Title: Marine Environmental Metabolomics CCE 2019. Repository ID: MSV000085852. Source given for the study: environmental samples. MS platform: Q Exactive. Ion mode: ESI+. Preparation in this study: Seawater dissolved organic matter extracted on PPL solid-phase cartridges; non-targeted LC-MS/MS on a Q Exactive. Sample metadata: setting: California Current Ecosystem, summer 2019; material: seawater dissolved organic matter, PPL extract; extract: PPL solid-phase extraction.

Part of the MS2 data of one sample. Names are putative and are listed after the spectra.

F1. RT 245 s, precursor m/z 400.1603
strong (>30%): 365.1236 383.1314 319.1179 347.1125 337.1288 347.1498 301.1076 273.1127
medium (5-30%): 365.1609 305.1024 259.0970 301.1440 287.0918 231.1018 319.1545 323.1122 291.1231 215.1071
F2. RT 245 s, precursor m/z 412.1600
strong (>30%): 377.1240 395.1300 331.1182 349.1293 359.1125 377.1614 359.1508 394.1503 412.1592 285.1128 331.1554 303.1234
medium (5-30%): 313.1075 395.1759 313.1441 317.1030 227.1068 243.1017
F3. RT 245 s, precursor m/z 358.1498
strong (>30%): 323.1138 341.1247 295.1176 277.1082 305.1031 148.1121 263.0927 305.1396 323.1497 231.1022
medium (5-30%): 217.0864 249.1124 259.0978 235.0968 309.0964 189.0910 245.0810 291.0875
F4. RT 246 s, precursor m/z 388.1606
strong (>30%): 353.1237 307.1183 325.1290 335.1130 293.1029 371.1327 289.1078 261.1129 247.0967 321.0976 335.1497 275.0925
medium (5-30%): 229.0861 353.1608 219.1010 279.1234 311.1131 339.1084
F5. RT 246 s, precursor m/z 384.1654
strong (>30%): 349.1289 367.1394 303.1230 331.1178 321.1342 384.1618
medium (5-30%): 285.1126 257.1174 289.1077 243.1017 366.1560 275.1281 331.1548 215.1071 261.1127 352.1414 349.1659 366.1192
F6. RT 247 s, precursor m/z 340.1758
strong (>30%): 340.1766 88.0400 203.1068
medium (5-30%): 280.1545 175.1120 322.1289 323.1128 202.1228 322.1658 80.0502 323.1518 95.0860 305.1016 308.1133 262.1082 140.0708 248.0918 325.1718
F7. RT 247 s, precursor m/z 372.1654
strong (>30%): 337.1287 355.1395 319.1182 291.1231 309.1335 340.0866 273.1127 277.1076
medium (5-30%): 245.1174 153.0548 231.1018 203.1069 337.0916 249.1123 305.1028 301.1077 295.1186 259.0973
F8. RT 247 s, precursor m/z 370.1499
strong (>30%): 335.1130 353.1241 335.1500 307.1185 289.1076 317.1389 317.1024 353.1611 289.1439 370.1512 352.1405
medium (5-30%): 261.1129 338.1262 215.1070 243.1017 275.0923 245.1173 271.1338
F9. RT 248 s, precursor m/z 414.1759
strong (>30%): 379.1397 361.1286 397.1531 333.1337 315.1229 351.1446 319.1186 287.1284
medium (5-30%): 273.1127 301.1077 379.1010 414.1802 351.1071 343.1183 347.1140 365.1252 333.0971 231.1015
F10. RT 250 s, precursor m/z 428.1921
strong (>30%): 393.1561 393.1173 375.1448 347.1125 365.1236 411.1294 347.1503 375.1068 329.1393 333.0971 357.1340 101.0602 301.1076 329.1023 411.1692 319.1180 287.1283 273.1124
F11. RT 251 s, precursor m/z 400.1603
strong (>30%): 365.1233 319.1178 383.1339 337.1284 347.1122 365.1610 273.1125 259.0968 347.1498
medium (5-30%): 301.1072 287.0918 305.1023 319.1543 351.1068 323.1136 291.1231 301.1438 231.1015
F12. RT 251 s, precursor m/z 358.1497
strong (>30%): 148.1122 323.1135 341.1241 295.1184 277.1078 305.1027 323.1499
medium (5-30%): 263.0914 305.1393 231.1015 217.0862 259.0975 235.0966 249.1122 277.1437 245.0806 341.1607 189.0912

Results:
F1 (400.1603): Ion C18H26NO9+, likely [M+NH4]+ of C18H22O9; structure open.
Annotated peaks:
- m/z 215.1071 C14H15O2+
- m/z 231.1018 C14H15O3+
- m/z 259.0970 C15H15O4+
- m/z 273.1127 C16H17O4+
- m/z 287.0918 C16H15O5+
- m/z 291.1231 C16H19O5+
- m/z 301.1076 C17H17O5+ (loss of CH9NO4)
- m/z 305.1024 C16H17O6+ (loss of C2H9NO3)
- m/z 319.1179 C17H19O6+ (loss of CH7NO3)
- m/z 337.1288 C17H21O7+ (loss of CH5NO2)
- m/z 365.1236 C18H21O8+ (loss of H2O + NH3)
F2 (412.1600): Composition C19H26NO9+; not identified further.
Annotated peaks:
- m/z 227.1068 C15H15O2+
- m/z 243.1017 C15H15O3+
- m/z 285.1128 C17H17O4+
- m/z 303.1234 C17H19O5+
- m/z 313.1075 C18H17O5+ (loss of CH9NO4)
- m/z 317.1030 C17H17O6+ (loss of C2H9NO3)
- m/z 331.1182 C18H19O6+ (loss of CH7NO3)
- m/z 349.1293 C18H21O7+ (loss of CH5NO2)
- m/z 377.1240 C19H21O8+ (loss of H2O + NH3)
- m/z 394.1503 C19H24NO8+ (loss of H2O)
- m/z 412.1592 C19H26NO9+ (precursor)
F3 (358.1498): Composition C16H24NO8+; not identified further.
Annotated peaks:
- m/z 189.0910 C12H13O2+
- m/z 217.0864 C13H13O3+
- m/z 231.1022 C14H15O3+
- m/z 235.0968 C13H15O4+
- m/z 245.0810 C14H13O4+
- m/z 249.1124 C14H17O4+
- m/z 259.0978 C15H15O4+ (loss of CH9NO4)
- m/z 263.0927 C14H15O5+ (loss of C2H9NO3)
- m/z 277.1082 C15H17O5+ (loss of CH7NO3)
- m/z 291.0875 C15H15O6+ (loss of CH9NO2)
- m/z 305.1031 C16H17O6+ (loss of 2 H2O + NH3)
- m/z 323.1138 C16H19O7+ (loss of H2O + NH3)
- m/z 341.1247 C16H21O8+ (loss of NH3)
F4 (388.1606): Ion C17H26NO9+, likely [M+NH4]+ of C17H22O9; structure open. Likely class: Prenol lipids.
Annotated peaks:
- m/z 229.0861 C14H13O3+
- m/z 247.0967 C14H15O4+
- m/z 261.1129 C15H17O4+
- m/z 275.0925 C15H15O5+
- m/z 279.1234 C15H19O5+
- m/z 289.1078 C16H17O5+ (loss of CH9NO4)
- m/z 293.1029 C15H17O6+ (loss of C2H9NO3)
- m/z 307.1183 C16H19O6+ (loss of CH7NO3)
- m/z 311.1131 C15H19O7+ (loss of C2H7NO2)
- m/z 321.0976 C16H17O7+ (loss of CH9NO2)
- m/z 325.1290 C16H21O7+ (loss of CH5NO2)
- m/z 335.1130 C17H19O7+ (loss of 2 H2O + NH3)
- m/z 339.1084 C16H19O8+ (loss of CH7NO)
- m/z 353.1237 C17H21O8+ (loss of H2O + NH3)
F5 (384.1654): Composition C18H26NO8+; not identified further.
Annotated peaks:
- m/z 215.1071 C14H15O2+
- m/z 243.1017 C15H15O3+
- m/z 257.1174 C16H17O3+
- m/z 261.1127 C15H17O4+
- m/z 275.1281 C16H19O4+
- m/z 285.1126 C17H17O4+ (loss of CH9NO4)
- m/z 289.1077 C16H17O5+ (loss of C2H9NO3)
- m/z 303.1230 C17H19O5+ (loss of CH7NO3)
- m/z 321.1342 C17H21O6+ (loss of CH5NO2)
- m/z 331.1178 C18H19O6+ (loss of 2 H2O + NH3)
- m/z 349.1289 C18H21O7+ (loss of H2O + NH3)
- m/z 352.1414 C17H22NO7+ (loss of CH4O)
- m/z 366.1560 C18H24NO7+ (loss of H2O)
- m/z 367.1394 C18H23O8+ (loss of NH3)
F6 (340.1758): Ion C17H26NO6+, likely [M+H]+ of C17H25NO6; structure open.
Annotated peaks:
- m/z 80.0502 C5H6N+
- m/z 88.0400 C3H6NO2+
- m/z 95.0860 C7H11+
- m/z 140.0708 C7H10NO2+
- m/z 175.1120 C12H15O+
- m/z 202.1228 C13H16NO+
- m/z 203.1068 C13H15O2+
- m/z 262.1082 C14H16NO4+ (loss of C3H10O2)
- m/z 280.1545 C15H22NO4+ (loss of C2H4O2)
- m/z 322.1658 C17H24NO5+ (loss of H2O)
- m/z 340.1766 C17H26NO6+ (precursor)
F7 (372.1654): Composition C17H26NO8+; not identified further.
Annotated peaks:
- m/z 153.0548 C8H9O3+
- m/z 203.1069 C13H15O2+
- m/z 231.1018 C14H15O3+
- m/z 245.1174 C15H17O3+
- m/z 249.1123 C14H17O4+
- m/z 259.0973 C15H15O4+
- m/z 273.1127 C16H17O4+ (loss of CH9NO4)
- m/z 277.1076 C15H17O5+ (loss of C2H9NO3)
- m/z 291.1231 C16H19O5+ (loss of CH7NO3)
- m/z 295.1186 C15H19O6+ (loss of C2H7NO2)
- m/z 301.1077 C17H17O5+ (loss of H9NO3)
- m/z 305.1028 C16H17O6+ (loss of CH9NO2)
- m/z 309.1335 C16H21O6+ (loss of CH5NO2)
- m/z 319.1182 C17H19O6+ (loss of 2 H2O + NH3)
- m/z 337.1287 C17H21O7+ (loss of H2O + NH3)
- m/z 355.1395 C17H23O8+ (loss of NH3)
F8 (370.1499): Composition C17H24NO8+; not identified further.
Annotated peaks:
- m/z 215.1070 C14H15O2+
- m/z 243.1017 C15H15O3+
- m/z 245.1173 C15H17O3+
- m/z 261.1129 C15H17O4+
- m/z 275.0923 C15H15O5+ (loss of C2H9NO3)
- m/z 289.1076 C16H17O5+ (loss of CH7NO3)
- m/z 307.1185 C16H19O6+ (loss of CH5NO2)
- m/z 317.1024 C17H17O6+ (loss of 2 H2O + NH3)
- m/z 335.1130 C17H19O7+ (loss of H2O + NH3)
- m/z 338.1262 C16H20NO7+ (loss of CH4O)
- m/z 352.1405 C17H22NO7+ (loss of H2O)
- m/z 353.1241 C17H21O8+ (loss of NH3)
- m/z 370.1512 C17H24NO8+ (precursor)
F9 (414.1759): Ion C19H28NO9+, likely [M+NH4]+ of C19H24O9; structure open.
Annotated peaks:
- m/z 273.1127 C16H17O4+
- m/z 287.1284 C17H19O4+
- m/z 301.1077 C17H17O5+
- m/z 315.1229 C18H19O5+ (loss of CH9NO4)
- m/z 319.1186 C17H19O6+ (loss of C2H9NO3)
- m/z 333.0971 C17H17O7+ (loss of C2H11NO2)
- m/z 333.1337 C18H21O6+ (loss of CH7NO3)
- m/z 343.1183 C19H19O6+ (loss of H9NO3)
- m/z 347.1140 C18H19O7+ (loss of CH9NO2)
- m/z 351.1446 C18H23O7+ (loss of CH5NO2)
- m/z 361.1286 C19H21O7+ (loss of 2 H2O + NH3)
- m/z 365.1252 C18H21O8+ (loss of CH7NO)
- m/z 379.1397 C19H23O8+ (loss of H2O + NH3)
- m/z 414.1802 C19H28NO9+ (precursor)
F10 (428.1921): Ion C20H30NO9+, likely [M+NH4]+ of C20H26O9; structure open.
Annotated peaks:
- m/z 101.0602 C5H9O2+
- m/z 287.1283 C17H19O4+
- m/z 301.1076 C17H17O5+
- m/z 319.1180 C17H19O6+
- m/z 329.1023 C18H17O6+ (loss of C2H13NO3)
- m/z 329.1393 C19H21O5+ (loss of CH9NO4)
- m/z 333.0971 C17H17O7+ (loss of C3H13NO2)
- m/z 347.1125 C18H19O7+ (loss of C2H11NO2)
- m/z 347.1503 C19H23O6+ (loss of CH7NO3)
- m/z 357.1340 C20H21O6+ (loss of H9NO3)
- m/z 365.1236 C18H21O8+ (loss of C2H9NO)
- m/z 375.1448 C20H23O7+ (loss of 2 H2O + NH3)
- m/z 393.1561 C20H25O8+ (loss of H2O + NH3)
F11 (400.1603): Ion C18H26NO9+, likely [M+NH4]+ of C18H22O9; structure open.
Annotated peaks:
- m/z 259.0968 C15H15O4+
- m/z 273.1125 C16H17O4+
- m/z 287.0918 C16H15O5+
- m/z 291.1231 C16H19O5+
- m/z 301.1072 C17H17O5+ (loss of CH9NO4)
- m/z 305.1023 C16H17O6+ (loss of C2H9NO3)
- m/z 319.1178 C17H19O6+ (loss of CH7NO3)
- m/z 323.1136 C16H19O7+ (loss of C2H7NO2)
- m/z 337.1284 C17H21O7+ (loss of CH5NO2)
- m/z 365.1233 C18H21O8+ (loss of H2O + NH3)
- m/z 383.1339 C18H23O9+ (loss of NH3)
F12 (358.1497): Composition C16H24NO8+; not identified further.
Annotated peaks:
- m/z 189.0912 C12H13O2+
- m/z 217.0862 C13H13O3+
- m/z 235.0966 C13H15O4+
- m/z 249.1122 C14H17O4+
- m/z 259.0975 C15H15O4+ (loss of CH9NO4)
- m/z 263.0914 C14H15O5+ (loss of C2H9NO3)
- m/z 277.1078 C15H17O5+ (loss of CH7NO3)
- m/z 295.1184 C15H19O6+ (loss of CH5NO2)
- m/z 305.1027 C16H17O6+ (loss of 2 H2O + NH3)
- m/z 323.1135 C16H19O7+ (loss of H2O + NH3)
- m/z 341.1241 C16H21O8+ (loss of NH3)
